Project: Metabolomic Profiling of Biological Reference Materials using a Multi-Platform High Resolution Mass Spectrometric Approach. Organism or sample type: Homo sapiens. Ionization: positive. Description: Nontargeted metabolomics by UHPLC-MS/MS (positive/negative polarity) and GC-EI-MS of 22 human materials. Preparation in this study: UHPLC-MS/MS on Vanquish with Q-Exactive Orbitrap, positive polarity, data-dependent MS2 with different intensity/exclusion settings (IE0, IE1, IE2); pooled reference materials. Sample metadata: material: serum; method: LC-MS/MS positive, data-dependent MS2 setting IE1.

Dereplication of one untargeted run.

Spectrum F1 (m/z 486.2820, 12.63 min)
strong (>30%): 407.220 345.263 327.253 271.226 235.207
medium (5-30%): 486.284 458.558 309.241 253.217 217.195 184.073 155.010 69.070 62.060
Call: Composition C26H41NNaO6+; not identified further. This ion alone may not settle the call.
Peak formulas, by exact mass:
486.284 C26H41NNaO6+ (precursor)
345.263 C19H37O5+
327.253 C19H35O4+
309.241 C17H34NaO3+
271.226 C16H31O3+
217.195 C16H25+
184.073 C10H11NNaO+
69.070 C5H9+
62.060 C2H8NO+

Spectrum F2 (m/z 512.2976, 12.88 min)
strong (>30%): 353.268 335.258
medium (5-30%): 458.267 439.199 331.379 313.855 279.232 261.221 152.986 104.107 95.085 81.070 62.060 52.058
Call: Composition C23H47NO9P+; not identified further. Likely class: Glycerophospholipids.
Peak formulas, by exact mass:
458.267 C23H41NO6P+ (loss of 3 H2O)
353.268 C21H37O4+
335.258 C21H35O3+
279.232 C18H31O2+
261.221 C18H29O+
104.107 C5H14NO+
95.085 C7H11+
81.070 C6H9+
62.060 C2H8NO+

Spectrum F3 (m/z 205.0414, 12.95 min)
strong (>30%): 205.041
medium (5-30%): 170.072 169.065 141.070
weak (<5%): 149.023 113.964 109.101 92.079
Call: Composition C12H10ClO+; not identified further.
Peak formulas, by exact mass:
205.041 C12H10ClO+ (precursor)
170.072 C12H10O+•
169.065 C12H9O+ (loss of HCl)
141.070 C11H9+ (loss of CHClO)

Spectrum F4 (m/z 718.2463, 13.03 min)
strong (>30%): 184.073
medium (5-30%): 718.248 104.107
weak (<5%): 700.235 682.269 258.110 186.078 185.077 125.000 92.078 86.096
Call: No annotation.

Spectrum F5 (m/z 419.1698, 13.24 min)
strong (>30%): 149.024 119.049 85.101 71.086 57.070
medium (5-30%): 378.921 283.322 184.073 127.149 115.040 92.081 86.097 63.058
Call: Likely formula C22H26O8 ([M+H]+, ion C22H27O8+). This ion alone may not settle the call.
Peak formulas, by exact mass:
184.073 C9H12O4+•
149.024 C8H5O3+
127.149 C9H19+
119.049 C8H7O+
115.040 C5H7O3+
85.101 C6H13+
71.086 C5H11+
57.070 C4H9+

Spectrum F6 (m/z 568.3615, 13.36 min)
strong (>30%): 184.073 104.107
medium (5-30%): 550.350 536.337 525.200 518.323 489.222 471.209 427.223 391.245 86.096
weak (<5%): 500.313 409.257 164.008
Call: Likely formula C27H54NO9P ([M+H]+, ion C27H55NO9P+). Likely class: Glycerophospholipids.
Peak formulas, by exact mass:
550.350 C27H53NO8P+ (loss of H2O)
518.323 C26H49NO7P+ (loss of CH6O2)
184.073 C5H15NO4P+
104.107 C5H14NO+
86.096 C5H12N+
Chance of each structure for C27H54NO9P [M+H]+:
COC(=O)CCCCCCCCCCCCCCCCC(=O)OCC(O)COP(=O)([O-])OCC[N+](C)(C)C (in silico) 14%
something else 86%

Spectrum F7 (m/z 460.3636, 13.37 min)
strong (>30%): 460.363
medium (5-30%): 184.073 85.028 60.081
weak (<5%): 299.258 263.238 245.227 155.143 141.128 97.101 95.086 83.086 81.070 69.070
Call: Level 3: CAR 18:0;O2 | C25H49NO6 | [M+H]+.
Peak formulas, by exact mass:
460.363 C25H50NO6+ (precursor)
299.258 C18H35O3+
245.227 C18H29+
184.073 C9H12O4+•
155.143 C10H19O+
141.128 C9H17O+
97.101 C7H13+
95.086 C7H11+
85.028 C4H5O2+
83.086 C6H11+
81.070 C6H9+
69.070 C5H9+
60.081 C3H10N+

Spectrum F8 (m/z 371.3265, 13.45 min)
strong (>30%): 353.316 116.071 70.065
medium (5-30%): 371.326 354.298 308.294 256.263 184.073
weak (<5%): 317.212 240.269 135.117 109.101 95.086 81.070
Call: Composition C21H43N2O3+; not identified further. Likely class: Carboxylic acids and derivatives.
Peak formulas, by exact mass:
371.326 C21H43N2O3+ (precursor)
353.316 C21H41N2O2+ (loss of H2O)
308.294 C20H38NO+ (loss of CH5NO2)
256.263 C16H34NO+
116.071 C5H10NO2+
70.065 C4H8N+

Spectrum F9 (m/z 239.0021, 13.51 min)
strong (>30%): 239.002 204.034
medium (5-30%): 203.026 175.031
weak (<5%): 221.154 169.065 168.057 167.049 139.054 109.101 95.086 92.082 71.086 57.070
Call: Composition C12H9Cl2O+; not identified further.
Peak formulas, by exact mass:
239.002 C12H9Cl2O+ (precursor)
204.034 C12H9ClO+•
203.026 C12H8ClO+ (loss of HCl)
175.031 C11H8Cl+ (loss of CHClO)

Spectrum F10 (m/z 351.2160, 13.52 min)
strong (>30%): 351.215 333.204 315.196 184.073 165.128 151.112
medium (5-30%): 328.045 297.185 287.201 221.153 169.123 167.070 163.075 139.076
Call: Level 4: C20H31O5+.
Peak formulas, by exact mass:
351.215 C20H31O5+ (precursor)
315.196 C20H27O3+ (loss of 2 H2O)
297.185 C20H25O2+ (loss of 3 H2O)
287.201 C19H27O2+ (loss of CH2O2 + H2O)
221.153 C14H21O2+
184.073 C9H12O4+•
169.123 C10H17O2+
167.070 C9H11O3+
165.128 C11H17O+
163.075 C10H11O2+
151.112 C10H15O+
139.076 C8H11O2+

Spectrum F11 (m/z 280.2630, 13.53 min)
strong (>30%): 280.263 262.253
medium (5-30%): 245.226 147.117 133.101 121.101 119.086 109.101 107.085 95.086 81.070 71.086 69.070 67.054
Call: Composition C18H34NO+; not identified further.
Peak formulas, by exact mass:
280.263 C18H34NO+ (precursor)
262.253 C18H32N+ (loss of H2O)
245.226 C18H29+ (loss of H2O + NH3)
147.117 C11H15+
133.101 C10H13+
121.101 C9H13+
119.086 C9H11+
109.101 C8H13+
107.085 C8H11+
95.086 C7H11+
81.070 C6H9+
71.086 C5H11+
69.070 C5H9+
67.054 C5H7+

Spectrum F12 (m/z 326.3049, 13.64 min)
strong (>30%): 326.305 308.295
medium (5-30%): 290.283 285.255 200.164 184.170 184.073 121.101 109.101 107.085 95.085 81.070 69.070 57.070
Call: Composition C20H40NO2+; not identified further.
Peak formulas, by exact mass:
326.305 C20H40NO2+ (precursor)
308.295 C20H38NO+ (loss of H2O)
290.283 C20H36N+ (loss of 2 H2O)
200.164 C11H22NO2+
184.170 C11H22NO+
121.101 C9H13+
109.101 C8H13+
107.085 C8H11+
95.085 C7H11+
81.070 C6H9+
69.070 C5H9+
57.070 C4H9+

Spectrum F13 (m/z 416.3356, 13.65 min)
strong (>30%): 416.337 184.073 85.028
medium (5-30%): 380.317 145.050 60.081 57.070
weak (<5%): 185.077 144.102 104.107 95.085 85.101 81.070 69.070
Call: [M+H]+ of CAR 16:0;O, C23H45NO5 (rule-based lipid annotation).
Peak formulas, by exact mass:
416.337 C23H46NO5+ (precursor)
380.317 C23H42NO3+ (loss of 2 H2O)
184.073 C9H12O4+•
145.050 C6H9O4+
144.102 C7H14NO2+
104.107 C5H14NO+
95.085 C7H11+
85.101 C6H13+
85.028 C4H5O2+
81.070 C6H9+
69.070 C5H9+
60.081 C3H10N+
57.070 C4H9+

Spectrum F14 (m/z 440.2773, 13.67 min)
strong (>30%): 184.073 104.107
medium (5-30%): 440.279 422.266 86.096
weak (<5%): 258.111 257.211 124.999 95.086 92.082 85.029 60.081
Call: Fragments are those of a lysophosphatidylcholine. Mass fits LPC 12:0, C20H42NO7P, as [M+H]+.
Peak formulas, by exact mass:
440.279 C20H43NO7P+ (precursor)
422.266 C20H41NO6P+ (loss of H2O)
184.073 C5H15NO4P+
104.107 C5H14NO+
86.096 C5H12N+

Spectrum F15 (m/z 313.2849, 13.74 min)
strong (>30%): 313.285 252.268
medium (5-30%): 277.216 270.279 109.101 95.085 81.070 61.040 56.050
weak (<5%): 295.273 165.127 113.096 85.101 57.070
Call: Ion C18H37N2O2+; neutral C18H36N2O2, RDBE 2; structure open.
Peak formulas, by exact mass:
313.285 C18H37N2O2+ (precursor)
270.279 C17H36NO+ (loss of HNCO)
252.268 C17H34N+ (loss of CH3NO2)
165.127 C11H17O+
113.096 C7H13O+
109.101 C8H13+
95.085 C7H11+
85.101 C6H13+
81.070 C6H9+
57.070 C4H9+
56.050 C3H6N+

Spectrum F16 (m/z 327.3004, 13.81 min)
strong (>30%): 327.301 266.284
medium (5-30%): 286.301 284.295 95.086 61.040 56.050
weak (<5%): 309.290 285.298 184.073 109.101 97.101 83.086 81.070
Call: Composition C19H39N2O2+; not identified further.
Peak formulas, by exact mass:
327.301 C19H39N2O2+ (precursor)
309.290 C19H37N2O+ (loss of H2O)
284.295 C18H38NO+ (loss of HNCO)
266.284 C18H36N+ (loss of CH3NO2)
109.101 C8H13+
97.101 C7H13+
95.086 C7H11+
83.086 C6H11+
81.070 C6H9+
56.050 C3H6N+

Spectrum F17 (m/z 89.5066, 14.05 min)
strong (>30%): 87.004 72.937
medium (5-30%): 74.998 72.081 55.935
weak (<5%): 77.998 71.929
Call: Unknown.

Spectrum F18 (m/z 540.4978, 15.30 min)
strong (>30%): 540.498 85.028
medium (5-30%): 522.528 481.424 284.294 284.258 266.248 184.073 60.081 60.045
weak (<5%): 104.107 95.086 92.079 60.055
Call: acylcarnitine; CAR 26:0; C33H65NO4; [M+H]+.
Peak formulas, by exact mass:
540.498 C33H66NO4+ (precursor)
481.424 C30H57O4+ (loss of C3H9N)
284.294 C18H38NO+
284.258 C17H34NO2+
266.248 C17H32NO+
104.107 C5H14NO+
95.086 C7H11+
85.028 C4H5O2+
60.081 C3H10N+
60.045 C2H6NO+

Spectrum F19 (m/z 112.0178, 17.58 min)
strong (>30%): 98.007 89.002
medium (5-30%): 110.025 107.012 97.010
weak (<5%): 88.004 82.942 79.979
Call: Not annotated.

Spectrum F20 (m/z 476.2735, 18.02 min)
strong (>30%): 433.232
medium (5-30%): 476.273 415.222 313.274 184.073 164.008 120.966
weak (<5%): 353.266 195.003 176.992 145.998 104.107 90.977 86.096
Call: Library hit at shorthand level: LPE 16:0 | C21H44NO7P | [M+Na]+.
Peak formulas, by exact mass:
476.273 C21H44NNaO7P+ (precursor)
433.232 C19H39NaO7P+ (loss of C2H5N)
415.222 C19H37NaO6P+ (loss of C2H7NO)
353.266 C19H38NaO4+
313.274 C19H37O3+
195.003 C3H9NaO6P+
176.992 C3H7NaO5P+
164.008 C2H8NNaO4P+
145.998 C2H6NNaO3P+

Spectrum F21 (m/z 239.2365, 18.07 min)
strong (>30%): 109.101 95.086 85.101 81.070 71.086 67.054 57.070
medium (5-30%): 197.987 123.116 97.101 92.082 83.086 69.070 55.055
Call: Composition C16H31O+; not identified further.
Peak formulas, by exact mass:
123.116 C9H15+
109.101 C8H13+
97.101 C7H13+
95.086 C7H11+
85.101 C6H13+
83.086 C6H11+
81.070 C6H9+
71.086 C5H11+
69.070 C5H9+
67.054 C5H7+
57.070 C4H9+
55.055 C4H7+
